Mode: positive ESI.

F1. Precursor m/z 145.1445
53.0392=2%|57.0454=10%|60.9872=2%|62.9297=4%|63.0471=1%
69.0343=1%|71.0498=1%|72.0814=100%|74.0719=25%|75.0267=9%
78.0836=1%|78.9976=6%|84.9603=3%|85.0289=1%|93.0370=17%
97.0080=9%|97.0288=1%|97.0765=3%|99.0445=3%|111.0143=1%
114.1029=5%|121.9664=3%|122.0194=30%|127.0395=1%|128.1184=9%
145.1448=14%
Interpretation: Ion C6H17N4+, likely [M+H]+ of C6H16N4; structure open. Class: Organonitrogen compounds. Elutes at 1.8 min.
Ranked candidates for C6H16N4 [M+H]+: 0.15 N6-Methylagmatine, CNC(=N)NCCCCN; 0.85 other
Peak formulas, by exact mass: 57.0454 C2H5N2+ loss of C4H12N2; 72.0814 C4H10N+ loss of C2H7N3; 114.1029 C5H12N3+ loss of CH5N; 128.1184 C6H14N3+ loss of NH3; 145.1448 precursor

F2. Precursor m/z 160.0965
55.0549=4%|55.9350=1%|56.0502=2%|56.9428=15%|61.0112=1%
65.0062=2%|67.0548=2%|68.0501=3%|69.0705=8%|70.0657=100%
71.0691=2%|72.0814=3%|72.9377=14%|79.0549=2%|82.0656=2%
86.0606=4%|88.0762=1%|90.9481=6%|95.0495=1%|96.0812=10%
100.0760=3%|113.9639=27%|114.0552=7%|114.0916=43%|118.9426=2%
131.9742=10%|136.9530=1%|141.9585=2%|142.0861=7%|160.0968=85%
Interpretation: Ion C7H14NO3+, likely [M+H]+ of C7H13NO3; structure open. Elutes at 2.1 min.
Ranked candidates for C7H13NO3 [M+H]+: 0.40 Medicanine, O=C(O)C1CCN1CCCO; 0.06 1-(2-hydroxyethyl)pyrrolidine-2-carboxylic acid, O=C(O)C1CCCN1CCO; 0.05 1-(1-hydroxyethyl)pyrrolidine-2-carboxylic acid, CC(O)N1CCCC1C(=O)O; 0.49 other
Peak formulas, by exact mass: 69.0705 C5H9+ loss of C2H5NO3; 70.0657 C4H8N+ loss of C3H6O3; 96.0812 C6H10N+ loss of CH2O2 + H2O; 114.0552 C5H8NO2+ loss of C2H6O; 114.0916 C6H12NO+ loss of CH2O2; 142.0861 C7H12NO2+ loss of H2O; 160.0968 precursor

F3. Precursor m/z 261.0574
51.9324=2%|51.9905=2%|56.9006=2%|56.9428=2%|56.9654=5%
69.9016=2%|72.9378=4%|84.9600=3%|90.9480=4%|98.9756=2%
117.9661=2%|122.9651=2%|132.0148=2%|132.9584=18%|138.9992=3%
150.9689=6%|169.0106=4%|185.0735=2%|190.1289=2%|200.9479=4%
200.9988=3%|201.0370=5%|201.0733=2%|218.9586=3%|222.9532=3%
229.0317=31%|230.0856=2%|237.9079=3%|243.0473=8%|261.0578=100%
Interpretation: Ion C8H14NaO8+, likely [M+Na]+ of C8H14O8; structure open. Elutes at 3.5 min.
Ranked candidates for C8H14O8 [M+Na]+: 0.23 mucic acid dimethyl ester, COC(=O)C(O)C(O)C(O)C(O)C(=O)OC; 0.77 other
Peak formulas, by exact mass: 169.0106 C5H6NaO5+ loss of C3H8O3; 201.0370 C6H10NaO6+ loss of C2H4O2; 229.0317 C7H10NaO7+ loss of CH4O; 243.0473 C8H12NaO7+ loss of H2O; 261.0578 precursor

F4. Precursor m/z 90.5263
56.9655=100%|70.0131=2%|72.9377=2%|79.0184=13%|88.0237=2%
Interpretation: Not annotated. Elutes at 3.6 min.

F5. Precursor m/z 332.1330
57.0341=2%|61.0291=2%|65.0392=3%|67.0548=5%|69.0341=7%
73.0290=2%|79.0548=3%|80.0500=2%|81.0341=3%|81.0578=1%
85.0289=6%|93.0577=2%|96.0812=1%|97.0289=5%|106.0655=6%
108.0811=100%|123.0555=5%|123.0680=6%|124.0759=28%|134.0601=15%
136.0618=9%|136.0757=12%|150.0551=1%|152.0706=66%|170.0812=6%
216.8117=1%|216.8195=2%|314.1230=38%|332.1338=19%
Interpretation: Ion formula C14H22NO8+; adduct and structure open. Class: Pyridines and derivatives. Elutes at 4.1 min.
Peak formulas, by exact mass: 67.0548 C5H7+; 69.0341 C4H5O+; 85.0289 C4H5O2+; 97.0289 C5H5O2+; 106.0655 C7H8N+; 108.0811 C7H10N+; 124.0759 C7H10NO+; 134.0601 C8H8NO+; 136.0618 C4H10NO4+; 136.0757 C8H10NO+; 152.0706 C8H10NO2+; 170.0812 C8H12NO3+; 314.1230 C14H20NO7+ loss of H2O; 332.1338 precursor

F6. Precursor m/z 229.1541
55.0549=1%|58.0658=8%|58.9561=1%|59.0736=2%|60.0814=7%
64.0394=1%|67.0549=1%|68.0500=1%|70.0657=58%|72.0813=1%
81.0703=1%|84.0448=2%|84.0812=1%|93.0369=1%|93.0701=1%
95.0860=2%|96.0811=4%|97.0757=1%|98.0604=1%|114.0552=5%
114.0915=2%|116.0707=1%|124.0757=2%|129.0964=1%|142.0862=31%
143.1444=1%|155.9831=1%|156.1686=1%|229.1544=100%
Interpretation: Ion formula C11H21N2O3+; adduct and structure open. Elutes at 4.1 min.
Ranked candidates for C11H20N2O3 [M]+: 0.30 Tmap, CC(C(=O)N1CCCC1C(=O)[O-])[N+](C)(C)C; 0.70 other
Peak formulas, by exact mass: 58.0658 C3H8N+; 60.0814 C3H10N+; 70.0657 C4H8N+; 96.0811 C6H10N+; 114.0552 C5H8NO2+; 114.0915 C6H12NO+; 142.0862 C7H12NO2+ loss of C4H9NO; 229.1544 precursor

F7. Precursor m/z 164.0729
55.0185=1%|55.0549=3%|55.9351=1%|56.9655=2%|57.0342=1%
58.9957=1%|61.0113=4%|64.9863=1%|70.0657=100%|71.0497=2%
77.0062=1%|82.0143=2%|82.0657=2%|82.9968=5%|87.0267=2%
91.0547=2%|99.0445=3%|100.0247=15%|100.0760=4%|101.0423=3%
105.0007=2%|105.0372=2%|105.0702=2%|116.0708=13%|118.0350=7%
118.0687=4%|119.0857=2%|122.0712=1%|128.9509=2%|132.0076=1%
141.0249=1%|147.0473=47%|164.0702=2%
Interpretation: Ion formula C6H14NO2S+; adduct and structure open. Elutes at 4.2 min.
Peak formulas, by exact mass: 61.0113 C2H5S+; 70.0657 C4H8N+ loss of C2H6O2S; 116.0708 C5H10NO2+ loss of CH4S; 147.0473 C6H11O2S+ loss of NH3

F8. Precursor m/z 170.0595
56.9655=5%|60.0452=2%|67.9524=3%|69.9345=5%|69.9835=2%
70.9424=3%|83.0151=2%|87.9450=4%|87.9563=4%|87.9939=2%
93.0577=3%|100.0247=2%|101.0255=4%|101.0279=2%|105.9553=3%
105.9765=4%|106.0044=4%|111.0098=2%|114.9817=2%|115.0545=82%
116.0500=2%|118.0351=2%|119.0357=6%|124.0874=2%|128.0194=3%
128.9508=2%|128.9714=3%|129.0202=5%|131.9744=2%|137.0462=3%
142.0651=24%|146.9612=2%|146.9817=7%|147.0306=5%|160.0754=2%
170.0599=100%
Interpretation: Ion formula C11H8NO+; adduct and structure open. Elutes at 5.6 min.
Ranked candidates for C11H9NO2 [M+H-H2O]+: 0.30 Indoleacrylic acid, O=C(O)C=Cc1c[nH]c2ccccc12; 0.07 3-amino-2-naphthoic acid, Nc1cc2ccccc2cc1C(=O)O; 0.63 other
Peak formulas, by exact mass: 115.0545 C9H7+ loss of C2HNO; 142.0651 C10H8N+ loss of CO; 170.0599 precursor

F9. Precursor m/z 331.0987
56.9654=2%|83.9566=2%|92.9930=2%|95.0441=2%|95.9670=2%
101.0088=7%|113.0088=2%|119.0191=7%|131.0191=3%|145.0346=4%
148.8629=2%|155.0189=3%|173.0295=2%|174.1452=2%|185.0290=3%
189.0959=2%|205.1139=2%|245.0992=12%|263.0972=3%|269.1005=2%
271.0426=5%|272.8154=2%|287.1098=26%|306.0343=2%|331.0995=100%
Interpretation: Ion C12H20NaO9+, likely [M+Na]+ of C12H20O9; structure open. Elutes at 5.7 min.
Ranked candidates for C12H20O9 [M+Na]+: 0.11 CC(C)OC1OC(COC(=O)CC(=O)O)C(O)C(O)C1O (in silico); 0.06 CCCOC1OC(COC(=O)CC(=O)O)C(O)C(O)C1O (in silico); 0.83 other
Peak formulas, by exact mass: 113.0088 CH5O6+; 155.0189 C3H7O7+; 173.0295 C3H9O8+; 185.0290 C4H9O8+; 245.0992 C9H18NaO6+ loss of C3H2O3; 269.1005 C11H18NaO6+ loss of CH2O3; 271.0426 C9H12NaO8+ loss of C3H8O; 287.1098 C11H20NaO7+ loss of CO2; 331.0995 precursor

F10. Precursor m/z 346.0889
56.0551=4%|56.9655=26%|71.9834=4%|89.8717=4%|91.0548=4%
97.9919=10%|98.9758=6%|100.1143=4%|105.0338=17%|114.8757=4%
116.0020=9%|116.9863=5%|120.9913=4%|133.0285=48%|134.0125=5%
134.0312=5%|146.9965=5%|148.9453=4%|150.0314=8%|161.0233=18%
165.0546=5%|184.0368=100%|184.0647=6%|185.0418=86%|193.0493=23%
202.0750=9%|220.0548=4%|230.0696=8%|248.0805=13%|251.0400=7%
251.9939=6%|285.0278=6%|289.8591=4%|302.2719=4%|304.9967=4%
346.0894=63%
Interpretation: Ion C15H17NNaO7+, likely [M+Na]+ of C15H17NO7; structure open. Elutes at 6.7 min.
Peak formulas, by exact mass: 91.0548 C7H7+; 105.0338 C7H5O+; 133.0285 C8H5O2+; 150.0314 C9H5NNa+; 161.0233 C9H5O3+; 165.0546 C9H9O3+; 184.0368 C9H7NNaO2+; 185.0418 C6H10NaO5+; 193.0493 C10H9O4+; 346.0894 precursor

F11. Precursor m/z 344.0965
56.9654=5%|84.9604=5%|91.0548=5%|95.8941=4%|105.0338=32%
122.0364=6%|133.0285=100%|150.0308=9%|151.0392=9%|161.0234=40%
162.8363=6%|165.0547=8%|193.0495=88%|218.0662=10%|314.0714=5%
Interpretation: Ion formula C14H18NO9+; adduct and structure open. Class: Cinnamic acids and derivatives. Elutes at 6.9 min.
Peak formulas, by exact mass: 91.0548 C7H7+; 105.0338 C7H5O+; 133.0285 C8H5O2+; 151.0392 C8H7O3+; 161.0234 C9H5O3+; 165.0547 C9H9O3+; 193.0495 C10H9O4+; 218.0662 C8H12NO6+

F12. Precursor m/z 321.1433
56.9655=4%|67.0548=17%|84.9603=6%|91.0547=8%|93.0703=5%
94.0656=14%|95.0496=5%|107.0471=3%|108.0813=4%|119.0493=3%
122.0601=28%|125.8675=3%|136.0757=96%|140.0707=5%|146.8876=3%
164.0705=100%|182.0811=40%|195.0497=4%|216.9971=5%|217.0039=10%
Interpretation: Ion formula C16H21N2O5+; adduct and structure open. Elutes at 7.1 min.
Peak formulas, by exact mass: 67.0548 C5H7+; 91.0547 C7H7+; 93.0703 C7H9+; 94.0656 C6H8N+; 95.0496 C6H7O+; 122.0601 C7H8NO+; 136.0757 C8H10NO+; 140.0707 C7H10NO2+; 164.0705 C9H10NO2+; 182.0811 C9H12NO3+

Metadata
Species: Arabidopsis thaliana
Mass spectrometer: Q Exactive
Treatment: wounding
Setting: far-red enriched light
Material: leaves
Extract: methanol-water (1:1)
Genotype: sulfotransferase 2a mutant
Method: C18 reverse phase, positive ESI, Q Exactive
Time: 0 h after wounding
Data set: Athaliana WT mutant 0-6h positive mode
